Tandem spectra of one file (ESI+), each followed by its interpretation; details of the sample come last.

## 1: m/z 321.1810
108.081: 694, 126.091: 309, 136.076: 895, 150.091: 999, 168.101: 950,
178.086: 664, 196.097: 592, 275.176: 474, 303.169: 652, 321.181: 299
Tentative composition C17H25N2O4+. RT = 2.6 min.
Assigned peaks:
  m/z 321.181 C17H25N2O4+ (precursor)
  m/z 303.169 C17H23N2O3+ (loss of H2O)
  m/z 275.176 C16H23N2O2+ (loss of CH2O2)
  m/z 196.097 C10H14NO3+
  m/z 178.086 C10H12NO2+
  m/z 168.101 C9H14NO2+
  m/z 150.091 C9H12NO+
  m/z 136.076 C8H10NO+
  m/z 126.091 C7H12NO+
  m/z 108.081 C7H10N+

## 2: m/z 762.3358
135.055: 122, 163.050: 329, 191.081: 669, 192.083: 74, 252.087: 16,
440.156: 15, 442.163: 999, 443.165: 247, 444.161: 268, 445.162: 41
Not annotated. RT = 2.7 min

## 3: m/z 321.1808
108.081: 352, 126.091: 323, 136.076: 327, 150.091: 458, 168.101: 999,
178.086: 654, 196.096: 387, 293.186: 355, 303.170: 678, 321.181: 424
Ion C17H25N2O4+, likely [M+H]+ of C17H24N2O4; structure open. RT = 2.7 min.
Assigned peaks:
  m/z 321.181 C17H25N2O4+ (precursor)
  m/z 303.170 C17H23N2O3+ (loss of H2O)
  m/z 293.186 C16H25N2O3+ (loss of CO)
  m/z 196.096 C10H14NO3+
  m/z 178.086 C10H12NO2+
  m/z 168.101 C9H14NO2+
  m/z 150.091 C9H12NO+
  m/z 136.076 C8H10NO+
  m/z 126.091 C7H12NO+
  m/z 108.081 C7H10N+

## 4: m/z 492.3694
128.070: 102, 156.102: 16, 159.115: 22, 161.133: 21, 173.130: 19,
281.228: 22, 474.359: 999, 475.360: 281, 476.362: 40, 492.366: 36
Ion C29H50NO5+, likely [M+H]+ of C29H49NO5; structure open. Class: Steroids and steroid derivatives. RT = 2.9 min.
Assigned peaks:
  m/z 492.366 C29H50NO5+ (precursor)
  m/z 474.359 C29H48NO4+ (loss of H2O)
  m/z 128.070 C6H10NO2+

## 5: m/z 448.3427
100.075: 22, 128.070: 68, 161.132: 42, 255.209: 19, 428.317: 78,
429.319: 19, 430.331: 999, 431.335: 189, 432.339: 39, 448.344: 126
Ion formula C27H46NO4+; adduct and structure open. Class: Steroids and steroid derivatives. RT = 2.9 min.
Assigned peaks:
  m/z 448.344 C27H46NO4+ (precursor)
  m/z 430.331 C27H44NO3+ (loss of H2O)
  m/z 161.132 C12H17+
  m/z 128.070 C6H10NO2+

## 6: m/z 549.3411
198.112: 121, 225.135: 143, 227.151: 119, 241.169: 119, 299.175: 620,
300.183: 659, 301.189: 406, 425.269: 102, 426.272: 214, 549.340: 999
Unknown. RT = 3.1 min

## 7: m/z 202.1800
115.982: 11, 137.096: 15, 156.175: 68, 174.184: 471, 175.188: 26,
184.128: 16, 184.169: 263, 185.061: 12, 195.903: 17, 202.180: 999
Ion C11H24NO2+, likely [M+H]+ of C11H23NO2; structure open. RT = 3.1 min.
Chance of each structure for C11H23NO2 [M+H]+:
  CCCCCCCCN(C=O)CCO (in silico): 0.18
  none of these: 0.82
Assigned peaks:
  m/z 202.180 C11H24NO2+ (precursor)
  m/z 184.169 C11H22NO+ (loss of H2O)
  m/z 174.184 C10H24NO+ (loss of CO)
  m/z 156.175 C10H22N+ (loss of CH2O2)

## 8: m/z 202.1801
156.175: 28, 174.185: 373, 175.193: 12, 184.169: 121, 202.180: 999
Ion C11H24NO2+, likely [M+H]+ of C11H23NO2; structure open. RT = 3.1 min.
Chance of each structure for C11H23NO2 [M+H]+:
  CCCCCCCCN(C=O)CCO (in silico): 0.18
  none of these: 0.82
Assigned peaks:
  m/z 202.180 C11H24NO2+ (precursor)
  m/z 184.169 C11H22NO+ (loss of H2O)
  m/z 174.185 C10H24NO+ (loss of CO)
  m/z 156.175 C10H22N+ (loss of CH2O2)

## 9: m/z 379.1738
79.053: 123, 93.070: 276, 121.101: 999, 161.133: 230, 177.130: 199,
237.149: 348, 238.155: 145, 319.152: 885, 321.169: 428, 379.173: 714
Ion C18H28NaO7+, likely [M+Na]+ of C18H28O7; structure open. Class: Carboxylic acids and derivatives. RT = 3.1 min.
Assigned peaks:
  m/z 379.173 C18H28NaO7+ (precursor)
  m/z 321.169 C18H25O5+ (loss of H3NaO2)
  m/z 237.149 C14H21O3+
  m/z 161.133 C12H17+
  m/z 121.101 C9H13+
  m/z 93.070 C7H9+
  m/z 79.053 C6H7+

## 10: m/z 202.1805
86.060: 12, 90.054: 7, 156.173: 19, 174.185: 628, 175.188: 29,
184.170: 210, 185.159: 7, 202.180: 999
Ion C11H24NO2+, likely [M+H]+ of C11H23NO2; structure open. RT = 3.1 min.
Chance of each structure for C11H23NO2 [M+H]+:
  CCCCCCCCN(C=O)CCO (in silico): 0.18
  none of these: 0.82
Assigned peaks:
  m/z 202.180 C11H24NO2+ (precursor)
  m/z 184.170 C11H22NO+ (loss of H2O)
  m/z 174.185 C10H24NO+ (loss of CO)

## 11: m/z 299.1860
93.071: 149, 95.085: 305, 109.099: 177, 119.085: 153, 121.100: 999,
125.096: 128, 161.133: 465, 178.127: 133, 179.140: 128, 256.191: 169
Ion formula C16H27O5+; adduct and structure open. RT = 3.1 min.
Chance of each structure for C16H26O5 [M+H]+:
  Artemether, COC1OC2OC3(C)CCC4C(C)CCC(C1C)C24OO3: 0.34
  CC(=O)OCCCC(=O)C1(C)CC(OC(C)=O)CC1(C)C: 0.06
  COC1OC(OC(C)=O)C23OCCC2C(C)CCC3C1C: 0.05
  none of these: 0.55
Assigned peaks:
  m/z 161.133 C12H17+
  m/z 125.096 C8H13O+
  m/z 121.100 C9H13+
  m/z 119.085 C9H11+
  m/z 95.085 C7H11+
  m/z 93.071 C7H9+

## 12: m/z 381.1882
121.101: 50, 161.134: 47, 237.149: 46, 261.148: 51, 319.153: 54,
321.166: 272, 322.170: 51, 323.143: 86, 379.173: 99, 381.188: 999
Ion C18H30NaO7+, likely [M+Na]+ of C18H30O7; structure open. RT = 3.1 min.
Chance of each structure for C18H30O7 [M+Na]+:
  2-[6-(2,4-diacetyloxybutyl)-3-methyloxan-2-yl]ethyl acetate, CC(=O)OCCC(CC1CCC(C)C(CCOC(C)=O)O1)OC(C)=O: 0.16
  none of these: 0.84
Assigned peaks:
  m/z 381.188 C18H30NaO7+ (precursor)
  m/z 321.166 C16H26NaO5+ (loss of C2H4O2)
  m/z 261.148 C16H21O3+
  m/z 237.149 C14H21O3+
  m/z 121.101 C9H13+

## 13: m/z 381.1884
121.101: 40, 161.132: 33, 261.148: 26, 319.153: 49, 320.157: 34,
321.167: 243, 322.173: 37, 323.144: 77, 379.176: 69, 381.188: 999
Ion C18H30NaO7+, likely [M+Na]+ of C18H30O7; structure open. RT = 3.1 min.
Chance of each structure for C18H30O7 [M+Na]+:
  2-[6-(2,4-diacetyloxybutyl)-3-methyloxan-2-yl]ethyl acetate, CC(=O)OCCC(CC1CCC(C)C(CCOC(C)=O)O1)OC(C)=O: 0.15
  none of these: 0.85
Assigned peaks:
  m/z 381.188 C18H30NaO7+ (precursor)
  m/z 323.144 C15H24NaO6+ (loss of C3H6O)
  m/z 321.167 C16H26NaO5+ (loss of C2H4O2)
  m/z 320.157 C16H25NaO5+•
  m/z 261.148 C16H21O3+
  m/z 161.132 C12H17+
  m/z 121.101 C9H13+

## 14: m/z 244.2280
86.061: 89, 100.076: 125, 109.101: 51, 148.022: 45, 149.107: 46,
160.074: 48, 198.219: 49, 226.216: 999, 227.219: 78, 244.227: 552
Ion C14H30NO2+, likely [M+H]+ of C14H29NO2; structure open. RT = 3.2 min.
Assigned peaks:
  m/z 244.227 C14H30NO2+ (precursor)
  m/z 226.216 C14H28NO+ (loss of H2O)
  m/z 109.101 C8H13+
  m/z 100.076 C5H10NO+
  m/z 86.061 C4H8NO+

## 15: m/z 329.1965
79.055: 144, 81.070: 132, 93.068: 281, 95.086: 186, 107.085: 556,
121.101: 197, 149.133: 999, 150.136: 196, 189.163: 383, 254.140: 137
Ion C17H29O6+, likely [M+H]+ of C17H28O6; structure open. RT = 3.4 min.
Assigned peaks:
  m/z 189.163 C14H21+
  m/z 149.133 C11H17+
  m/z 121.101 C9H13+
  m/z 107.085 C8H11+
  m/z 95.086 C7H11+
  m/z 81.070 C6H9+
  m/z 79.055 C6H7+

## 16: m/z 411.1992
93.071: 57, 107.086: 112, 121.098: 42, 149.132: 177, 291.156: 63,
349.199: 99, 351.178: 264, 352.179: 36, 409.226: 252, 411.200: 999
Ion C19H32NaO8+, likely [M+Na]+ of C19H32O8; structure open. Class: Carboxylic acids and derivatives. RT = 3.5 min.
Assigned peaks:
  m/z 411.200 C19H32NaO8+ (precursor)
  m/z 351.178 C17H28NaO6+ (loss of C2H4O2)
  m/z 349.199 C18H30NaO5+ (loss of CH2O3)
  m/z 291.156 C15H24NaO4+
  m/z 149.132 C11H17+
  m/z 107.086 C8H11+

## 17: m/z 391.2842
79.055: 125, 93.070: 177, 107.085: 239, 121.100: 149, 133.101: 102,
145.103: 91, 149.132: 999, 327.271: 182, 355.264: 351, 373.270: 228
Ion formula C24H39O4+; adduct and structure open. Class: Steroids and steroid derivatives. RT = 3.5 min.
Assigned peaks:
  m/z 355.264 C24H35O2+ (loss of 2 H2O)
  m/z 149.132 C11H17+
  m/z 133.101 C10H13+
  m/z 107.085 C8H11+
  m/z 93.070 C7H9+
  m/z 79.055 C6H7+

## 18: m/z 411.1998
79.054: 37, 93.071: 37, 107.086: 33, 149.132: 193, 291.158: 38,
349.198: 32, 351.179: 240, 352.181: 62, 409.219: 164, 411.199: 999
Ion C19H32NaO8+, likely [M+Na]+ of C19H32O8; structure open. Class: Carboxylic acids and derivatives. RT = 3.5 min.
Assigned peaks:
  m/z 411.199 C19H32NaO8+ (precursor)
  m/z 349.198 C18H30NaO5+ (loss of CH2O3)
  m/z 291.158 C17H23O4+
  m/z 149.132 C11H17+
  m/z 107.086 C8H11+
  m/z 93.071 C7H9+
  m/z 79.054 C6H7+

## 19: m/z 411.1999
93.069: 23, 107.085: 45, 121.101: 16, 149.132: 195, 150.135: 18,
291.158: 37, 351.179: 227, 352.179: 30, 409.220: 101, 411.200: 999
Ion C19H32NaO8+, likely [M+Na]+ of C19H32O8; structure open. Class: Carboxylic acids and derivatives. RT = 3.5 min.
Assigned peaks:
  m/z 411.200 C19H32NaO8+ (precursor)
  m/z 291.158 C17H23O4+
  m/z 149.132 C11H17+
  m/z 121.101 C9H13+
  m/z 107.085 C8H11+
  m/z 93.069 C7H9+

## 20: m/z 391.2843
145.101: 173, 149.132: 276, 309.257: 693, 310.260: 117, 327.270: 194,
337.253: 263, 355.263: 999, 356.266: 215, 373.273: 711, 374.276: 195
Level 2: 12-Ketolithocholic acid | C24H38O4 | [M+H]+ | CC12C(=O)CC3C(CCC4CC(O)CCC43C)C1CCC2C(C)CCC(=O)O Isomers are not excluded. RT = 3.5 min.
Assigned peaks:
  m/z 373.273 C24H37O3+ (loss of H2O)
  m/z 355.263 C24H35O2+ (loss of 2 H2O)
  m/z 337.253 C24H33O+ (loss of 3 H2O)
  m/z 327.270 C23H35O+ (loss of CH2O2 + H2O)
  m/z 309.257 C23H33+ (loss of CH6O4)
  m/z 149.132 C11H17+
  m/z 145.101 C11H13+

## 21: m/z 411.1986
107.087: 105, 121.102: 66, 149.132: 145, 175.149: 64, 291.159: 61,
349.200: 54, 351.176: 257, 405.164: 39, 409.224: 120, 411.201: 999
Ion C19H32NaO8+, likely [M+Na]+ of C19H32O8; structure open. Class: Carboxylic acids and derivatives. RT = 3.5 min.
Assigned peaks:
  m/z 411.201 C19H32NaO8+ (precursor)
  m/z 351.176 C17H28NaO6+ (loss of C2H4O2)
  m/z 349.200 C18H30NaO5+ (loss of CH2O3)
  m/z 291.159 C17H23O4+
  m/z 149.132 C11H17+
  m/z 121.102 C9H13+

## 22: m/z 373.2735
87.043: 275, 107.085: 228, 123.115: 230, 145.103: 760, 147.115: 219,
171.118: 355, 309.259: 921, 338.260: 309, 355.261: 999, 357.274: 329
Ion formula C24H37O3+; adduct and structure open. Class: Steroids and steroid derivatives. RT = 3.5 min.
Chance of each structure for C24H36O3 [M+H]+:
  CC(C=CC(=O)O)C1CCC2C3CCC4CCCCC4(C)C3CC(=O)C12C: 0.20
  none of these: 0.80
Assigned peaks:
  m/z 355.261 C24H35O2+ (loss of H2O)
  m/z 338.260 C24H34O+•
  m/z 309.259 C23H33+ (loss of CH2O2 + H2O)
  m/z 107.085 C8H11+
  m/z 87.043 C4H7O2+

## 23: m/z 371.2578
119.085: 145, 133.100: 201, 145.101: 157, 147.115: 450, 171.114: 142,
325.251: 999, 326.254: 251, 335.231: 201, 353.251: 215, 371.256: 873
Ion formula C24H35O3+; adduct and structure open. RT = 3.6 min.
Assigned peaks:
  m/z 371.256 C24H35O3+ (precursor)
  m/z 325.251 C23H33O+ (loss of CH2O2)
  m/z 145.101 C11H13+
  m/z 133.100 C10H13+
  m/z 119.085 C9H11+

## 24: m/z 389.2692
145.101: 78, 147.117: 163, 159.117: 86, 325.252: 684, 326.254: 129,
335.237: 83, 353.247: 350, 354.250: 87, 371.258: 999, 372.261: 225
Ion formula C24H37O4+; adduct and structure open. Class: Steroids and steroid derivatives. RT = 3.6 min.
Assigned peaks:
  m/z 371.258 C24H35O3+ (loss of H2O)
  m/z 353.247 C24H33O2+ (loss of 2 H2O)
  m/z 335.237 C24H31O+ (loss of 3 H2O)
  m/z 325.252 C23H33O+ (loss of CH2O2 + H2O)
  m/z 159.117 C12H15+
  m/z 147.117 C11H15+
  m/z 145.101 C11H13+

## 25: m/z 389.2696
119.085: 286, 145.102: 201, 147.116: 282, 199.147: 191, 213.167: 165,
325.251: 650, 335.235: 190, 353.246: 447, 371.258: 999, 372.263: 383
Ion C24H37O4+, likely [M+H]+ of C24H36O4; structure open. Class: Steroids and steroid derivatives. RT = 3.6 min.
Chance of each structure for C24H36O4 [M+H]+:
  3,12-Diketocholanic acid, CC(CCC(=O)O)C1CCC2C3CCC4CC(=O)CCC4(C)C3CC(=O)C12C: 0.32
  7,12-Dioxo-5beta-cholan-24-oic acid, CC(CCC(=O)O)C1CCC2C3C(=O)CC4CCCCC4(C)C3CC(=O)C12C: 0.05
  none of these: 0.63
Assigned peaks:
  m/z 371.258 C24H35O3+ (loss of H2O)
  m/z 353.246 C24H33O2+ (loss of 2 H2O)
  m/z 335.235 C24H31O+ (loss of 3 H2O)
  m/z 325.251 C23H33O+ (loss of CH2O2 + H2O)
  m/z 199.147 C15H19+
  m/z 147.116 C11H15+
  m/z 145.102 C11H13+
  m/z 119.085 C9H11+

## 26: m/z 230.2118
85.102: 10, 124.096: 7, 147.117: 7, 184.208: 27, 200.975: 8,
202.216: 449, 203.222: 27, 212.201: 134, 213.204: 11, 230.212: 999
Ion C13H28NO2+, likely [M+H]+ of C13H27NO2; structure open. RT = 3.7 min.
Assigned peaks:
  m/z 230.212 C13H28NO2+ (precursor)
  m/z 212.201 C13H26NO+ (loss of H2O)
  m/z 202.216 C12H28NO+ (loss of CO)

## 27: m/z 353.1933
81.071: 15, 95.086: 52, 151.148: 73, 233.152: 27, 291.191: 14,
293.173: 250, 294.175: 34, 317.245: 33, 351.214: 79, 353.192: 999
Ion C17H30NaO6+, likely [M+Na]+ of C17H30O6; structure open. Class: Carboxylic acids and derivatives. RT = 3.8 min.
Chance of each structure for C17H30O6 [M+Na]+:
  (3,7-diacetyloxy-2,8-dimethylnonan-5-yl) acetate, CC(=O)OC(CC(OC(C)=O)C(C)C)CC(OC(C)=O)C(C)C: 0.11
  2,2-bis(acetyloxymethyl)nonyl acetate, CCCCCCCC(COC(C)=O)(COC(C)=O)COC(C)=O: 0.11
  none of these: 0.78
Assigned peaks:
  m/z 353.192 C17H30NaO6+ (precursor)
  m/z 293.173 C15H26NaO4+ (loss of C2H4O2)
  m/z 291.191 C16H28NaO3+ (loss of CH2O3)
  m/z 233.152 C13H22NaO2+
  m/z 151.148 C11H19+
  m/z 95.086 C7H11+
  m/z 81.071 C6H9+

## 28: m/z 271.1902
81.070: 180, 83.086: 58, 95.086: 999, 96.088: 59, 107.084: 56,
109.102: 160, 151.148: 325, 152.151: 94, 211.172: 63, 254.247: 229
Ion C15H27O4+, likely [M+H]+ of C15H26O4; structure open. RT = 3.8 min.
Assigned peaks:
  m/z 151.148 C11H19+
  m/z 109.102 C8H13+
  m/z 95.086 C7H11+
  m/z 83.086 C6H11+
  m/z 81.070 C6H9+

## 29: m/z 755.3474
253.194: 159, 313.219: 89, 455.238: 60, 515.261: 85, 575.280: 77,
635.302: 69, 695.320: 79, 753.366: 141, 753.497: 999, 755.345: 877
Not annotated. RT = 3.9 min

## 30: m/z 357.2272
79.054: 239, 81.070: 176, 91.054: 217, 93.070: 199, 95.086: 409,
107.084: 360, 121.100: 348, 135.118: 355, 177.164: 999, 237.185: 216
Ion C19H33O6+, likely [M+H]+ of C19H32O6; structure open. RT = 3.9 min.
Assigned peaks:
  m/z 237.185 C15H25O2+
  m/z 177.164 C13H21+
  m/z 135.118 C10H15+
  m/z 121.100 C9H13+
  m/z 95.086 C7H11+
  m/z 93.070 C7H9+
  m/z 91.054 C7H7+
  m/z 81.070 C6H9+
  m/z 79.054 C6H7+

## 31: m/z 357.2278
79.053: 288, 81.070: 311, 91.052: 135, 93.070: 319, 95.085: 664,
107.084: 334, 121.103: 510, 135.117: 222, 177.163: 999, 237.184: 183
Ion C19H33O6+, likely [M+H]+ of C19H32O6; structure open. RT = 3.9 min.
Assigned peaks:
  m/z 237.184 C15H25O2+
  m/z 177.163 C13H21+
  m/z 135.117 C10H15+
  m/z 107.084 C8H11+
  m/z 95.085 C7H11+
  m/z 93.070 C7H9+
  m/z 81.070 C6H9+
  m/z 79.053 C6H7+

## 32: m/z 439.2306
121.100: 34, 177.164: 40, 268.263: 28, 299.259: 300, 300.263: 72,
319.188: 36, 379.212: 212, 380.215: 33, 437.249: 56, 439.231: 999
Ion C21H36NaO8+, likely [M+Na]+ of C21H36O8; structure open. RT = 3.9 min.
Assigned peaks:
  m/z 439.231 C21H36NaO8+ (precursor)
  m/z 379.212 C21H31O6+ (loss of H5NaO2)
  m/z 299.259 C18H35O3+
  m/z 177.164 C13H21+
  m/z 121.100 C9H13+

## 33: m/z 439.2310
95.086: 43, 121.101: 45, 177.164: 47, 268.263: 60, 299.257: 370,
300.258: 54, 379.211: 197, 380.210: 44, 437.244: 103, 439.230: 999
Ion C21H36NaO8+, likely [M+Na]+ of C21H36O8; structure open. RT = 3.9 min.
Assigned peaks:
  m/z 439.230 C21H36NaO8+ (precursor)
  m/z 299.257 C18H35O3+
  m/z 177.164 C13H21+
  m/z 121.101 C9H13+
  m/z 95.086 C7H11+

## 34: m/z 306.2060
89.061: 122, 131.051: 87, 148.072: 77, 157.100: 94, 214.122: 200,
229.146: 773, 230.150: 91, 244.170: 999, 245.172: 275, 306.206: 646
Ion C18H28NO3+, likely [M+H]+ of C18H27NO3; structure open. RT = 4.0 min.
Chance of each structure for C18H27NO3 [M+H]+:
  Droxypropine, CCC(=O)C1(c2ccccc2)CCN(CCOCCO)CC1: 0.24
  none of these: 0.76
Assigned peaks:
  m/z 306.206 C18H28NO3+ (precursor)
  m/z 244.170 C16H22NO+ (loss of C2H6O2)
  m/z 229.146 C15H19NO+•
  m/z 157.100 C12H13+

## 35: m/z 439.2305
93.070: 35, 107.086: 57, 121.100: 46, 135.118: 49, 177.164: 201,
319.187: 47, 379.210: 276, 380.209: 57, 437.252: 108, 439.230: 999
Ion C21H36NaO8+, likely [M+Na]+ of C21H36O8; structure open. Class: Carboxylic acids and derivatives. RT = 4.1 min.
Assigned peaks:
  m/z 439.230 C21H36NaO8+ (precursor)
  m/z 319.187 C17H28NaO4+
  m/z 177.164 C13H21+
  m/z 135.118 C10H15+
  m/z 107.086 C8H11+
  m/z 93.070 C7H9+

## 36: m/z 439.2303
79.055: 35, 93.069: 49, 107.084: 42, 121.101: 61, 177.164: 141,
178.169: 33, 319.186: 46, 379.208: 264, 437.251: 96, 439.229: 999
Ion C21H36NaO8+, likely [M+Na]+ of C21H36O8; structure open. Class: Carboxylic acids and derivatives. RT = 4.1 min.
Assigned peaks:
  m/z 439.229 C21H36NaO8+ (precursor)
  m/z 379.208 C19H32NaO6+ (loss of C2H4O2)
  m/z 319.186 C17H28NaO4+
  m/z 177.164 C13H21+
  m/z 121.101 C9H13+
  m/z 93.069 C7H9+

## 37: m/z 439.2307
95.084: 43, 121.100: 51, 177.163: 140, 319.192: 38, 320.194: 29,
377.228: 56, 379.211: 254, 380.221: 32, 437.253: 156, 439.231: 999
Ion C21H36NaO8+, likely [M+Na]+ of C21H36O8; structure open. Class: Carboxylic acids and derivatives. RT = 4.1 min.
Assigned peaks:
  m/z 439.231 C21H36NaO8+ (precursor)
  m/z 380.221 C21H32O6+•
  m/z 379.211 C21H31O6+ (loss of H5NaO2)
  m/z 377.228 C20H34NaO5+ (loss of CH2O3)
  m/z 319.192 C19H27O4+
  m/z 177.163 C13H21+
  m/z 121.100 C9H13+

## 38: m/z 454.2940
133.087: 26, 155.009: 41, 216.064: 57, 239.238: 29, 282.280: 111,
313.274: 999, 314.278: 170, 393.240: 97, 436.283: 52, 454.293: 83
LPE 16:0, C21H44NO7P, [M+H]+; lysophosphatidylethanolamine by its class-specific fragments. The spectrum gives chain length, not branching or attachment site. RT = 4.2 min.
Assigned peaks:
  m/z 454.293 C21H45NO7P+ (precursor)
  m/z 436.283 C21H43NO6P+ (loss of H2O)
  m/z 393.240 C19H38O6P+ (loss of C2H7NO)
  m/z 313.274 C19H37O3+
  m/z 282.280 C18H36NO+
  m/z 155.009 C3H8O5P+

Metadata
Organism: Homo sapiens
MS platform: maXis
Material: feces (swab extract)
Extract: 90% ethanol
Title: AMG 500 09202016
Keywords: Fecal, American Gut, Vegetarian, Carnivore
